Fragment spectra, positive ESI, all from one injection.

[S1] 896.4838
110.0713  31 <C5H8N3+>, 197.1036  5 <C8H13N4O2+>, 225.0985  7 <C9H13N4O3+>, 257.1235  6 <C9H21O8+>, 258.1088  5 <C10H16N3O5+>, 266.1254  9 <C11H16N5O3+>, 275.1351  5 <C10H19N4O5+>, 309.2166  4 <C17H29N2O3+>, 353.1563  7, 412.1945  14 <C16H26N7O6+>,
499.2268  6, 622.3573  4, 750.4131  4, 896.4821  100 <C39H66N11O13+ precursor>
-> Likely formula C39H65N11O13 ([M+H]+, ion C39H66N11O13+). Confidence 0.93. RT = 460 s

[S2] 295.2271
79.0545  28 <C6H7+>, 81.0698  36 <C6H9+>, 91.0539  25 <C7H7+>, 93.0697  29 <C7H9+>, 95.0855  31 <C7H11+>, 105.0700  18 <C8H9+>, 107.0861  23 <C8H11+>, 109.1015  21 <C8H13+>, 125.0958  17 <C8H13O+>, 151.1120  28 <C10H15O+>,
171.1023  20 <C9H15O3+>, 277.2164  100 <C18H29O2+ (H2O lost)>, 278.2199  27, 295.2271  69 <C18H31O3+ precursor>
-> Ion formula C18H31O3+; adduct and structure open. Confidence 1.00. RT = 473 s

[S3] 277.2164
79.0542  23 <C6H7+>, 81.0701  18 <C6H9+>, 91.0541  15 <C7H7+>, 93.0706  19 <C7H9+>, 95.0858  16 <C7H11+>, 105.0696  11 <C8H9+>, 107.0860  12 <C8H11+>, 119.0857  8 <C9H11+>, 277.2164  100 <C18H29O2+ precursor>
-> Ion formula C18H29O2+; adduct and structure open. Confidence 1.00. May be an in-source fragment of S2. RT = 474 s

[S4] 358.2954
70.0646  4 <C4H8N+>, 81.0704  6 <C6H9+>, 88.0763  20 <C4H10NO+>, 91.0545  4 <C7H7+>, 95.0864  9 <C7H11+>, 102.0910  8 <C5H12NO+>, 106.0866  14 <C4H12NO2+>, 109.1009  5 <C8H13+>, 296.2599  6, 340.2863  16,
356.2800  7, 358.2951  100 <C20H40NO4+ precursor>
-> Ion formula C20H40NO4+; adduct and structure open. Confidence 0.98. RT = 487 s

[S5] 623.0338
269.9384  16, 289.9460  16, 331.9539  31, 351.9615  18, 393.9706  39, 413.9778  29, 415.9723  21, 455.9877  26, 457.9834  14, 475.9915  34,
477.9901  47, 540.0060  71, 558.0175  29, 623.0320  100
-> No annotation. RT = 499 s

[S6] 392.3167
100.0760  16 <C5H10NO+>, 110.0709  15, 133.1017  11 <C10H13+>, 135.1177  10 <C10H15+>, 147.1170  13 <C11H15+>, 161.1328  17 <C12H17+>, 175.1475  13 <C13H19+>, 177.1277  15 <C12H17O+>, 201.1646  13 <C15H21+>, 339.2691  19 <C24H35O+ (2 H2O + NH3 lost)>,
356.2952  100 <C24H38NO+ (2 H2O lost)>, 357.2997  28, 374.3048  41 <C24H40NO2+ (H2O lost)>, 375.3109  11
-> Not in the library, but it fragments like a known compound (CC(CCC(=O)N1CCOCC1)C1CCC2C3C(O)CC4CC(O)CCC4(C)C3CCC12C) offset by -70.0419 = -C4H6O. Likely C24H41NO3, observed as [M+H]+. The link is tentative. RT = 504 s

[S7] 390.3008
100.0753  14 <C5H10NO+>, 105.0699  17 <C8H9+>, 119.0856  15 <C9H11+>, 133.1013  14 <C10H13+>, 147.1165  17 <C11H15+>, 159.1171  32 <C12H15+>, 173.1324  15 <C13H17+>, 177.1270  17 <C12H17O+>, 337.2526  41 <C24H33O+ (2 H2O + NH3 lost)>, 354.2783  31 <C24H36NO+ (2 H2O lost)>,
355.2628  47 <C24H35O2+ (H2O + NH3 lost)>, 372.2889  100 <C24H38NO2+ (H2O lost)>, 373.2934  26, 390.2991  30 <C24H40NO3+ precursor>
-> Likely formula C24H39NO3 ([M+H]+, ion C24H40NO3+). Confidence 0.88. RT = 510 s.
Possible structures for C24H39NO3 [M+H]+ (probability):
CC(CCC(N)=O)C1CCC2C3C(=O)CC4CC(O)CCC4(C)C3CCC12C 0.13
CC(CCC(N)=O)C1CCC2C3CC(=O)C4CC(O)CCC4(C)C3CCC12C (in silico) 0.11
other 0.76

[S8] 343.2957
74.0601  12 <C3H8NO+>, 95.0852  6 <C7H11+>, 109.1006  5 <C8H13+>, 183.1736  5 <C12H23O+>, 240.2324  100 <C15H30NO+>, 241.2357  18, 242.2122  11 <C14H28NO2+>, 270.2065  8 <C15H28NO3+ (C4H11N lost)>, 327.2283  6, 343.2962  6 <C19H39N2O3+ precursor>
-> Ion formula C19H39N2O3+; adduct and structure open. Confidence 1.00. RT = 539 s

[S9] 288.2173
74.0601  22 <C3H8NO+>, 81.0698  3, 84.0446  9 <C4H6NO+>, 85.1015  3, 95.0857  16 <C7H11+>, 102.0550  52 <C4H8NO2+>, 109.1010  3, 120.0657  100 <C4H10NO3+>, 121.0684  3, 151.1485  4,
242.2129  4, 270.2062  16 <C15H28NO3+ (H2O lost)>, 271.2101  3, 288.2176  14 <C15H30NO4+ precursor>
-> Ion formula C15H30NO4+; adduct and structure open. Confidence 1.00. RT = 562 s

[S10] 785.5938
81.0698  5 <C6H9+>, 135.1172  4 <C10H15+>, 161.1323  8 <C12H17+>, 175.1485  3, 195.1383  2, 221.1535  5 <C14H21O2+>, 247.1693  3, 275.2017  4, 339.2693  4, 357.2788  100 <C24H37O2+>,
358.2824  24, 359.2858  3, 375.2890  10 <C24H39O3+>, 376.2938  2
-> Ion formula C48H81O8+; adduct and structure open. Confidence 1.00. RT = 564 s.
Possible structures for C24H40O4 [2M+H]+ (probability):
ChenoDeoxyCholic acid, CC(CCC(=O)O)C1CCC2C3C(O)CC4CC(O)CCC4(C)C3CCC12C 0.30
Hyodeoxycholic acid, CC(CCC(=O)O)C1CCC2C3CC(O)C4CC(O)CCC4(C)C3CCC12C 0.06
other 0.64

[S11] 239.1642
71.0855  6 <C5H11+>, 77.0384  5 <C6H5+>, 79.0548  19 <C6H7+>, 95.0855  11 <C7H11+>, 99.0808  28 <C6H11O+>, 105.0705  5 <C8H9+>, 107.0497  100 <C7H7O+>, 108.0529  7, 123.0811  18 <C8H11O+>, 127.1123  9 <C8H15O+>,
221.1553  10, 237.1475  16
-> Ion formula C14H23O3+; adduct and structure open. Confidence 0.99. RT = 576 s

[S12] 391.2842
95.0856  20 <C7H11+>, 105.0698  37 <C8H9+>, 131.0856  20 <C10H11+>, 133.1013  46 <C10H13+>, 135.1170  21 <C10H15+>, 145.1014  29 <C11H13+>, 147.1171  27 <C11H15+>, 159.1167  81 <C12H15+>, 199.1488  20 <C15H19+>, 355.2635  90 <C24H35O2+ (2 H2O lost)>,
356.2660  24, 373.2737  100 <C24H37O3+ (H2O lost)>, 374.2778  32, 391.2840  51 <C24H39O4+ precursor>
-> Likely formula C24H38O4 ([M+H]+, ion C24H39O4+). Class: Steroids and steroid derivatives. Confidence 0.81. RT = 577 s.
Possible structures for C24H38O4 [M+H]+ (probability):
CC(CCC(=O)O)C1CCC2C3CC(=O)C4CC(O)CCC4(C)C3CCC12C 0.09
3beta,7beta-Dihydroxychol-5-en-24-oic Acid, CC(CCC(=O)O)C1CCC2C3C(O)C=C4CC(O)CCC4(C)C3CCC12C 0.05
other 0.86

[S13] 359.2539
74.0599  100 <C3H8NO+>, 84.0449  13 <C4H6NO+>, 85.1013  5 <C6H13+>, 95.0857  15 <C7H11+>, 109.1011  16 <C8H13+>, 159.0764  11 <C6H11N2O3+>, 177.0859  9, 256.2281  50 <C15H30NO2+>, 257.2317  8, 266.2125  10 <C16H28NO2+ (C2H7NO3 lost)>,
284.2234  71, 285.2256  11, 341.2433  19 <C18H33N2O4+ (H2O lost)>
-> Likely formula C18H34N2O5 ([M+H]+, ion C18H35N2O5+). Confidence 0.99. RT = 587 s

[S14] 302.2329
74.0599  29 <C3H8NO+>, 83.0854  3, 84.0442  11 <C4H6NO+>, 95.0853  10 <C7H11+>, 102.0550  63 <C4H8NO2+>, 103.0578  3, 109.1013  10 <C8H13+>, 120.0656  100 <C4H10NO3+>, 121.0691  4, 238.2175  3,
256.2271  4, 284.2222  18 <C16H30NO3+ (H2O lost)>, 285.2258  3, 302.2326  16 <C16H32NO4+ precursor>
-> Likely formula C16H31NO4 ([M+H]+, ion C16H32NO4+). Class: Carboxylic acids and derivatives. Confidence 0.99. RT = 609 s.
Possible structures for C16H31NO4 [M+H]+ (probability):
Thr-C12:0, CCCCCCCCCCCC(=O)NC(C(=O)O)C(C)O 0.21
other 0.79

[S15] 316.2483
74.0602  28 <C3H8NO+>, 81.0701  6 <C6H9+>, 83.0858  5 <C6H11+>, 84.0442  9 <C4H6NO+>, 95.0859  12 <C7H11+>, 97.1016  5 <C7H13+>, 102.0552  65 <C4H8NO2+>, 109.1018  7 <C8H13+>, 120.0656  100 <C4H10NO3+>, 121.0687  6,
123.1173  5 <C9H15+>, 298.2368  17 <C17H32NO3+ (H2O lost)>, 299.2566  5, 316.2481  18 <C17H34NO4+ precursor>
-> Ion formula C17H34NO4+; adduct and structure open. Confidence 1.00. RT = 649 s

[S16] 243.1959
67.0540  9 <C5H7+>, 79.0540  6 <C6H7+>, 81.0703  33 <C6H9+>, 83.0854  15 <C6H11+>, 95.0857  100 <C7H11+>, 96.0896  8, 97.1010  7 <C7H13+>, 105.0701  5 <C8H9+>, 109.1012  46 <C8H13+>, 123.1169  9 <C9H15+>,
165.1636  26 <C12H21+ (C2H6O3 lost)>, 183.1745  57 <C12H23O+ (C2H4O2 lost)>, 184.1773  8, 189.1651  5
-> Ion formula C14H27O3+; adduct and structure open. Confidence 1.00. RT = 690 s.
Possible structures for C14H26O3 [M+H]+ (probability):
[(Z)-12-hydroxydodec-9-enyl] acetate, CC(=O)OCCCCCCCCC=CCCO 0.15
other 0.85

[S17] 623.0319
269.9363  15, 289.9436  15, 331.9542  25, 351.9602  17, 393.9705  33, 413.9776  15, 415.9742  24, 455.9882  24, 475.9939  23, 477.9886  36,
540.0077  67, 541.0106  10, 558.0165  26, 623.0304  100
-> Unknown. RT = 738 s

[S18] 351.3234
141.1136  5 <C6H13N4+>, 183.1357  7 <C7H15N6+>, 239.1982  36 <C11H23N6+>, 295.2608  38 <C15H31N6+ (C4H8 lost)>, 296.2637  8, 351.3228  100 <C19H39N6+ precursor>
-> Likely formula C19H38N6 ([M+H]+, ion C19H39N6+). Confidence 0.96. RT = 754 s.
Possible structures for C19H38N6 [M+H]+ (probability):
CC(C)(C)Nc1nc(NC(C)(C)C)nc(N(C(C)(C)C)C(C)(C)C)n1 (in silico) 0.10
2-N,2-N,4-N,6-N-tetrabutyl-1,3,5-triazine-2,4,6-triamine, CCCCNc1nc(NCCCC)nc(N(CCCC)CCCC)n1 0.08
CCCCN(CCCC)c1nc(NC(C)(C)C)nc(NC(C)(C)C)n1 (in silico) 0.06
4-N,6-N-dibutyl-2-N-octyl-1,3,5-triazine-2,4,6-triamine, CCCCCCCCNc1nc(NCCCC)nc(NCCCC)n1 0.06
2-N,2-N,4-N,4-N-tetrabutyl-1,3,5-triazine-2,4,6-triamine, CCCCN(CCCC)c1nc(N)nc(N(CCCC)CCCC)n1 0.05
other 0.65

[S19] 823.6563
423.3233  100 <C27H44NaO2+>, 424.3263  30, 425.3285  5, 441.3334  15 <C27H46NaO3+>, 823.6561  16 <C54H88NaO4+ precursor>
-> Ion formula C54H88NaO4+; adduct and structure open. Confidence 0.94. RT = 1017 s

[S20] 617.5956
320.2926  100 <C19H39NNaO+>, 321.2958  20, 540.0066  3, 615.4461  12
-> Ion formula C38H78N2NaO2+; adduct and structure open. Confidence 0.94. RT = 1045 s

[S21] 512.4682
74.0596  4 <C3H8NO+>, 92.0709  10 <C3H10NO2+>, 270.2430  100 <C16H32NO2+>, 271.2476  16, 288.2531  15 <C16H34NO3+>, 298.2750  3, 512.4667  15 <C31H62NO4+ precursor>
-> Best ion formula, uncertain: C31H62NO4+. Confidence 0.87. RT = 1171 s

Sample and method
Organism or sample type: Burkholderia cenocepacia
Mass spectrometer: impact II
This injection: strain: K56-2; medium: synthetic CF sputum medium (SCFM2); method: positive mode, impact II; genotype: wild type
Study: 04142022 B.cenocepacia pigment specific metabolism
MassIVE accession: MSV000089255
